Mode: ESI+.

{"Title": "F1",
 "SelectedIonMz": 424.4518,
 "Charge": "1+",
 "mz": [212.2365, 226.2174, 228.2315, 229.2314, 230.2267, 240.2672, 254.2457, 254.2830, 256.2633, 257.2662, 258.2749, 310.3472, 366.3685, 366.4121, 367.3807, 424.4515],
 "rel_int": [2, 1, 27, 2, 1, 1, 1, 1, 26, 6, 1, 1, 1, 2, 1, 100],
 "assignment": ["C14H30N+", "", "C14H30NO+", "", "", "", "", "", "C16H34NO+", "", "", "", "", "", "", "C28H58NO+ precursor"]}
Call: Composition C28H58NO+; not identified further. (p = 0.99). tR 9.3 min.

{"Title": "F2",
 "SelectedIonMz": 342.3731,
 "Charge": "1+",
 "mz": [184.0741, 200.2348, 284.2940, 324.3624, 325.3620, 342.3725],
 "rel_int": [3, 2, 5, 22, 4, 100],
 "assignment": ["", "", "C18H38NO+ loss of C4H10", "C22H46N+ loss of H2O", "", "C22H48NO+ precursor"]}
Call: C22H48NO+; most likely C22H47NO as [M+H]+. No structure assigned. (p = 0.72). tR 9.2 min.

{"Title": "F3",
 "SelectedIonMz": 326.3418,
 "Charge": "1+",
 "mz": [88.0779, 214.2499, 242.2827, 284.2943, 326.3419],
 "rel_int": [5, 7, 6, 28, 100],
 "assignment": ["", "", "C16H36N+ loss of C5H8O", "C18H38NO+ loss of C3H6", "C21H44NO+ precursor"]}
Call: Composition C21H44NO+; not identified further. (p = 0.99). tR 9.7 min.
Candidates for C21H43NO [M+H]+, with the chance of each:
  16-methyl-N-propan-2-ylheptadecanamide, CC(C)CCCCCCCCCCCCCCC(=O)NC(C)C: 0.15
  N-propan-2-yloctadecanamide, CCCCCCCCCCCCCCCCCC(=O)NC(C)C: 0.08
  N-propyloctadecanamide, CCCCCCCCCCCCCCCCCC(=O)NCCC: 0.03
  other: 0.74

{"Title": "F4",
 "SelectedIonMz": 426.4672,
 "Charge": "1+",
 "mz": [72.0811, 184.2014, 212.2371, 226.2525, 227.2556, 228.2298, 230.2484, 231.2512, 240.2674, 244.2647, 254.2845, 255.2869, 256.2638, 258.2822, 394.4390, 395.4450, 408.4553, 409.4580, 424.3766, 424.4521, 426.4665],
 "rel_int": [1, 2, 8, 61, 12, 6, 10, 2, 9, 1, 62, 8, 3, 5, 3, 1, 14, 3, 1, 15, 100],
 "assignment": ["", "", "C14H30N+", "C15H32N+", "", "C14H30NO+", "", "", "C16H34N+", "", "C17H36N+", "", "", "", "C27H56N+ loss of CH4O", "", "C28H58N+ loss of H2O", "", "", "", "C28H60NO+ precursor"]}
Call: Composition C28H60NO+; not identified further. Likely class: Organonitrogen compounds. (p = 1.00). tR 9.6 min.
Candidates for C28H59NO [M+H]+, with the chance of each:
  N-tetradecyltetradecan-1-amine oxide, CCCCCCCCCCCCCC[NH+]([O-])CCCCCCCCCCCCCC: 0.08
  CCCCCCCCCCCCCC[N+]([O-])(CC)CCCCCCCCCCCC (in silico): 0.06
  other: 0.86

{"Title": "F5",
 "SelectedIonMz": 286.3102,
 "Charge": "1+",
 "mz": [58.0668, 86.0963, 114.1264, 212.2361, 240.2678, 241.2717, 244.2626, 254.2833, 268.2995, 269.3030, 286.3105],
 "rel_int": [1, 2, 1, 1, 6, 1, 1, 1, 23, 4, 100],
 "assignment": ["", "C5H12N+", "", "C14H30N+ loss of C4H10O", "C16H34N+ loss of C2H6O", "", "", "", "C18H38N+ loss of H2O", "", "C18H40NO+ precursor"]}
Call: Composition C18H40NO+; not identified further. Likely class: Organonitrogen compounds. (p = 0.98). tR 7.9 min.

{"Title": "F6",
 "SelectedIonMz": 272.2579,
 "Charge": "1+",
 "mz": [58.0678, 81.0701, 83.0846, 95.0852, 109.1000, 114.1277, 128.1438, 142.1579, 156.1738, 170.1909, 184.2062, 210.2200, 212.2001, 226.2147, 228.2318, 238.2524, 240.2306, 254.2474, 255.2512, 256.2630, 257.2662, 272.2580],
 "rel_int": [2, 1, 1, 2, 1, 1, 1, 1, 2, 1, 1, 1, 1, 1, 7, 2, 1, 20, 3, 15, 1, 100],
 "assignment": ["", "C6H9+", "C6H11+", "C7H11+", "C8H13+", "", "", "C9H20N+", "C10H22N+", "", "C12H26N+ loss of C4H8O2", "C14H28N+ loss of C2H6O2", "", "", "C14H30NO+ loss of C2H4O", "", "C15H30NO+ loss of CH4O", "C16H32NO+ loss of H2O", "", "", "", "C16H34NO2+ precursor"]}
Call: Composition C16H34NO2+; not identified further. (p = 0.98). tR 6.1 min.

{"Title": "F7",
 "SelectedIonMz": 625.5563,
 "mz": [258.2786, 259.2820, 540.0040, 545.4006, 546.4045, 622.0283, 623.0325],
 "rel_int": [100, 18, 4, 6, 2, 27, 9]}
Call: Unknown. tR 7.5 min.

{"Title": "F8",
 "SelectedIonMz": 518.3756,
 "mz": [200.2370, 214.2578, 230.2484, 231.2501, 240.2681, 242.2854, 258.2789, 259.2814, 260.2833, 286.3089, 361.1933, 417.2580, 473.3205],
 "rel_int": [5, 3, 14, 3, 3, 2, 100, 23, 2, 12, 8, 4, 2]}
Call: Not annotated. tR 9.8 min.

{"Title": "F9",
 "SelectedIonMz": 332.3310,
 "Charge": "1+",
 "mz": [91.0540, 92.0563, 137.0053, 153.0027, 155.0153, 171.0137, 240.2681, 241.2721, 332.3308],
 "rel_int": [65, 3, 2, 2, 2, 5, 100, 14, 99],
 "assignment": ["C7H7+", "", "", "", "", "", "C16H34N+ loss of C7H8", "", "C23H42N+ precursor"]}
Call: Benzyl-dimethyl-tetradecylammonium, CCCCCCCCCCCCCC[N+](C)(C)Cc1ccccc1 or a close isomer (C23H42N, [M]+). (p = 0.96). tR 8.0 min.
Candidates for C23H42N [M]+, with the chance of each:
  Benzyl-dimethyl-tetradecylammonium, CCCCCCCCCCCCCC[N+](C)(C)Cc1ccccc1: 0.48
  other: 0.52

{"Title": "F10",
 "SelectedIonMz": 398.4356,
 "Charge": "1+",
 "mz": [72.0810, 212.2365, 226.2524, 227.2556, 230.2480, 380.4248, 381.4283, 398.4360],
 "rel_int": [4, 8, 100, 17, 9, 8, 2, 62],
 "assignment": ["", "C14H30N+", "C15H32N+", "", "C14H32NO+", "C26H54N+ loss of H2O", "", "C26H56NO+ precursor"]}
Call: Composition C26H56NO+; not identified further. Likely class: Organonitrogen compounds. (p = 1.00). tR 8.9 min.
Candidates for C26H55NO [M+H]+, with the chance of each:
  N-dodecyl-N-ethyldodecan-1-amine oxide, CCCCCCCCCCCC[N+]([O-])(CC)CCCCCCCCCCCC: 0.21
  other: 0.79

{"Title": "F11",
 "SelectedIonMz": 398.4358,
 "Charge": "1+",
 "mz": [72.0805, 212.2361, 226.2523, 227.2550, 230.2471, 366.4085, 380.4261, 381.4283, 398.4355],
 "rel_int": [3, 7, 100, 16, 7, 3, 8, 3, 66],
 "assignment": ["", "C14H30N+", "C15H32N+", "", "C14H32NO+", "", "", "", "C26H56NO+ precursor"]}
Call: Composition C26H56NO+; not identified further. Likely class: Organonitrogen compounds. (p = 1.00). tR 8.9 min.
Candidates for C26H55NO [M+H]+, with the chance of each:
  N-dodecyl-N-ethyldodecan-1-amine oxide, CCCCCCCCCCCC[N+]([O-])(CC)CCCCCCCCCCCC: 0.21
  other: 0.79

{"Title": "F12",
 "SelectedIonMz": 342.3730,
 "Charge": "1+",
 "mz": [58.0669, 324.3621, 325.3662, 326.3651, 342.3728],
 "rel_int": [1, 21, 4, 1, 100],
 "assignment": ["", "C22H46N+ loss of H2O", "", "", "C22H48NO+ precursor"]}
Call: Composition C22H48NO+; not identified further. (p = 0.99). tR 8.7 min.
Candidates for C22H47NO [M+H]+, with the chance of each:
  19-(ethylamino)-2-methylnonadecan-2-ol, CCNCCCCCCCCCCCCCCCCCC(C)(C)O: 0.13
  1-(hexylamino)hexadecan-2-ol, CCCCCCCCCCCCCCC(O)CNCCCCCC: 0.05
  other: 0.82

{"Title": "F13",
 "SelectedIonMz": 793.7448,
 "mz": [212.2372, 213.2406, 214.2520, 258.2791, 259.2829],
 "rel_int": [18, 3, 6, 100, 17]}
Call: No annotation. tR 7.8 min.

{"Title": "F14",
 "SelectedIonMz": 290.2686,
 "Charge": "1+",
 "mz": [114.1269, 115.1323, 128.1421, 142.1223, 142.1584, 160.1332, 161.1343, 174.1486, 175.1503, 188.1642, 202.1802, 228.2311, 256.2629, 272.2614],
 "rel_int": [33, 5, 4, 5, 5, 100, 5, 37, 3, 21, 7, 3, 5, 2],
 "assignment": ["C7H16N+", "", "", "C8H16NO+", "C9H20N+", "C8H18NO2+", "", "C9H20NO2+", "", "C10H22NO2+", "C11H24NO2+ loss of C5H12O", "", "", ""]}
Call: Best ion formula, uncertain: C16H36NO3+. (p = 0.65). tR 6.3 min.

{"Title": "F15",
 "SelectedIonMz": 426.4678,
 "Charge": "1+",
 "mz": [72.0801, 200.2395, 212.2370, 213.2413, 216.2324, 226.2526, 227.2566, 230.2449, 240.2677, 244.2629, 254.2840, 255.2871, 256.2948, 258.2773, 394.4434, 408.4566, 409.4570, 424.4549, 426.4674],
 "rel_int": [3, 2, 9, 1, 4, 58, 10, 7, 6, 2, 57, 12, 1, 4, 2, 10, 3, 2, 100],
 "assignment": ["C4H10N+", "", "C14H30N+", "", "C13H30NO+", "C15H32N+", "", "", "C16H34N+", "", "C17H36N+", "", "", "C16H36NO+", "", "C28H58N+ loss of H2O", "", "", "C28H60NO+ precursor"]}
Call: Composition C28H60NO+; not identified further. Likely class: Organonitrogen compounds. (p = 1.00). tR 9.9 min.

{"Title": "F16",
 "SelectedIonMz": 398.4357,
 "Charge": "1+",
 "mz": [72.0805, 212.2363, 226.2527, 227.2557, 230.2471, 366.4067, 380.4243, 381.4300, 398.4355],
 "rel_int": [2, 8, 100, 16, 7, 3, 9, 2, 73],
 "assignment": ["", "C14H30N+", "C15H32N+", "", "C14H32NO+", "", "C26H54N+ loss of H2O", "", "C26H56NO+ precursor"]}
Call: Composition C26H56NO+; not identified further. Likely class: Organonitrogen compounds. (p = 1.00). tR 8.9 min.
Candidates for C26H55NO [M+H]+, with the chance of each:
  N-dodecyl-N-ethyldodecan-1-amine oxide, CCCCCCCCCCCC[N+]([O-])(CC)CCCCCCCCCCCC: 0.21
  other: 0.79

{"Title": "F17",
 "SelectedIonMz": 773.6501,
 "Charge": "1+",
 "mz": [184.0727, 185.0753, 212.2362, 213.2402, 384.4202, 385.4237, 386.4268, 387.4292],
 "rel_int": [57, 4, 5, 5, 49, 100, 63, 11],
 "assignment": ["C5H15NO4P+", "", "C14H30N+", "", "C25H54NO+", "", "", ""]}
Call: sphingomyelin; SM 39:1;O2; C44H89N2O6P; [M+H]+. tR 8.8 min.

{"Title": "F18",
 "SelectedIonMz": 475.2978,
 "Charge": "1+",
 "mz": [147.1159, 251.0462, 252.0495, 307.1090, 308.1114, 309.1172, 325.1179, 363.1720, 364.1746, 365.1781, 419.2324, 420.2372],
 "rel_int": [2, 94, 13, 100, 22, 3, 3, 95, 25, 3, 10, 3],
 "assignment": ["", "C12H12O4P+", "", "C16H20O4P+", "", "", "", "C20H28O4P+", "", "", "C24H36O4P+ loss of C4H8", ""]}
Call: C28H44O4P+; most likely C28H43O4P as [M+H]+. No structure assigned. Likely class: Organic phosphoric acids and derivatives. (p = 0.90). tR 8.1 min.
Candidates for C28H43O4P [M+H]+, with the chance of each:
  bis(2,4-ditert-butylphenyl) hydrogen phosphate, CC(C)(C)c1ccc(OP(=O)(O)Oc2ccc(C(C)(C)C)cc2C(C)(C)C)c(C(C)(C)C)c1: 0.30
  bis(2,6-ditert-butylphenyl) hydrogen phosphate, CC(C)(C)c1cccc(C(C)(C)C)c1OP(=O)(O)Oc1c(C(C)(C)C)cccc1C(C)(C)C: 0.07
  CC(C)(C)CC(C)(C)c1ccc(OP(=O)(O)Oc2ccc(C(C)(C)CC(C)(C)C)cc2)cc1: 0.04
  bis(3,5-ditert-butylphenyl) hydrogen phosphate, CC(C)(C)c1cc(OP(=O)(O)Oc2cc(C(C)(C)C)cc(C(C)(C)C)c2)cc(C(C)(C)C)c1: 0.03
  other: 0.56

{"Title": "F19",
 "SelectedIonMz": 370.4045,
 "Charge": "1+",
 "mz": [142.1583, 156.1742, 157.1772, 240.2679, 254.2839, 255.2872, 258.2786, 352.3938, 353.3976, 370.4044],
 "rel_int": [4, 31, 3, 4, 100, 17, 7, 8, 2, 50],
 "assignment": ["C9H20N+", "C10H22N+", "", "", "C17H36N+", "", "C16H36NO+", "C24H50N+ loss of H2O", "", "C24H52NO+ precursor"]}
Call: C24H52NO+; most likely C24H51NO as [M+H]+. No structure assigned. (p = 0.89). tR 8.2 min.
Candidates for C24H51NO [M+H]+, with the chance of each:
  N,N-dioctyloctan-1-amine oxide, CCCCCCCC[N+]([O-])(CCCCCCCC)CCCCCCCC (in silico): 0.16
  other: 0.84

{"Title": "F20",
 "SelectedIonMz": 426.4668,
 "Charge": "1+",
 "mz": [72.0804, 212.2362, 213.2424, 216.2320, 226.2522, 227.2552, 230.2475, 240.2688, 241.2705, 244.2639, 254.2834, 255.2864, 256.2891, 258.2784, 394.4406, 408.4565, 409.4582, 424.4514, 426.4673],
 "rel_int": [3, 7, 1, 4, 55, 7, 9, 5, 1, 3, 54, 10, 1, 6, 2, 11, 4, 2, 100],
 "assignment": ["C4H10N+", "C14H30N+", "", "C13H30NO+", "C15H32N+", "", "C14H32NO+", "", "", "", "C17H36N+", "", "", "C16H36NO+", "", "C28H58N+ loss of H2O", "", "", "C28H60NO+ precursor"]}
Call: Composition C28H60NO+; not identified further. Likely class: Organonitrogen compounds. (p = 1.00). tR 9.9 min.

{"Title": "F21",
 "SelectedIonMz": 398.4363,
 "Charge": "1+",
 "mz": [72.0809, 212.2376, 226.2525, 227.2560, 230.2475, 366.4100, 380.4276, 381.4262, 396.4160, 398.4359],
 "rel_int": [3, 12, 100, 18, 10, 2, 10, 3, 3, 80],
 "assignment": ["", "", "C15H32N+", "", "C14H32NO+", "", "", "", "", "C26H56NO+ precursor"]}
Call: Composition C26H56NO+; not identified further. Likely class: Organonitrogen compounds. (p = 1.00). tR 8.8 min.
Candidates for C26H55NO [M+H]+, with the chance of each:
  N-dodecyl-N-ethyldodecan-1-amine oxide, CCCCCCCCCCCC[N+]([O-])(CC)CCCCCCCCCCCC: 0.21
  other: 0.79

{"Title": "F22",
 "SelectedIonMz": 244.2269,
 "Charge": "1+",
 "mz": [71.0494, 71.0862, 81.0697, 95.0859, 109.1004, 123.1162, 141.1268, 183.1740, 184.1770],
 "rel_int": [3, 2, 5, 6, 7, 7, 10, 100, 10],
 "assignment": ["", "", "C6H9+", "C7H11+", "C8H13+", "C9H15+", "C9H17O+", "C12H23O+ loss of C2H7NO", ""]}
Call: Composition C14H30NO2+; not identified further. (p = 1.00). tR 6.1 min.

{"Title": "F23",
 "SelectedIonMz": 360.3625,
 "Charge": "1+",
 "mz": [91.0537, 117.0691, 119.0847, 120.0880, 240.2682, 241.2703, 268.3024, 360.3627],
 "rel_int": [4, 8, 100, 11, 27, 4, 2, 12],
 "assignment": ["C7H7+", "C9H9+", "C9H11+", "", "C16H34N+", "", "", "C25H46N+ precursor"]}
Call: Composition C25H46N+; not identified further. Likely class: Benzene and substituted derivatives. (p = 0.99). tR 8.2 min.

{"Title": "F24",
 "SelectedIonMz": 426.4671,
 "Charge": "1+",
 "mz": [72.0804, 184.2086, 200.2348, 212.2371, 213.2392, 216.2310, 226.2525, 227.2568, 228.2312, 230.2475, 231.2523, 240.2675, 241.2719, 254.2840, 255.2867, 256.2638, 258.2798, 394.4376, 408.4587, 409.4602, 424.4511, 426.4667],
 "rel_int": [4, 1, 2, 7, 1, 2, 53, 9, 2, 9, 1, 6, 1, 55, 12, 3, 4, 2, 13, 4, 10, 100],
 "assignment": ["C4H10N+", "", "", "C14H30N+", "", "", "C15H32N+", "", "", "C14H32NO+", "", "C16H34N+", "", "C17H36N+", "", "C16H34NO+", "", "", "", "", "", "C28H60NO+ precursor"]}
Call: Composition C28H60NO+; not identified further. Likely class: Organonitrogen compounds. (p = 1.00). tR 9.7 min.
Candidates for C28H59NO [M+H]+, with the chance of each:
  N-tetradecyltetradecan-1-amine oxide, CCCCCCCCCCCCCC[NH+]([O-])CCCCCCCCCCCCCC: 0.08
  CCCCCCCCCCCCCC[N+]([O-])(CC)CCCCCCCCCCCC (in silico): 0.06
  other: 0.86

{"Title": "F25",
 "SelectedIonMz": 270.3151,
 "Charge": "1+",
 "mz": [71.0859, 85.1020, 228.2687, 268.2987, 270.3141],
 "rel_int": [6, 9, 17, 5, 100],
 "assignment": ["C5H11+", "", "C15H34N+ loss of C3H6", "", "C18H40N+ precursor"]}
Call: Composition C18H40N+; not identified further. Likely class: Organonitrogen compounds. (p = 1.00). tR 8.1 min.

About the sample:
Source given for the study: food metagenome
MS platform: maXis
Sample: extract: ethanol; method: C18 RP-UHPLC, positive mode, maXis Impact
Title: GFOP - Food - Plate8 normalLQ
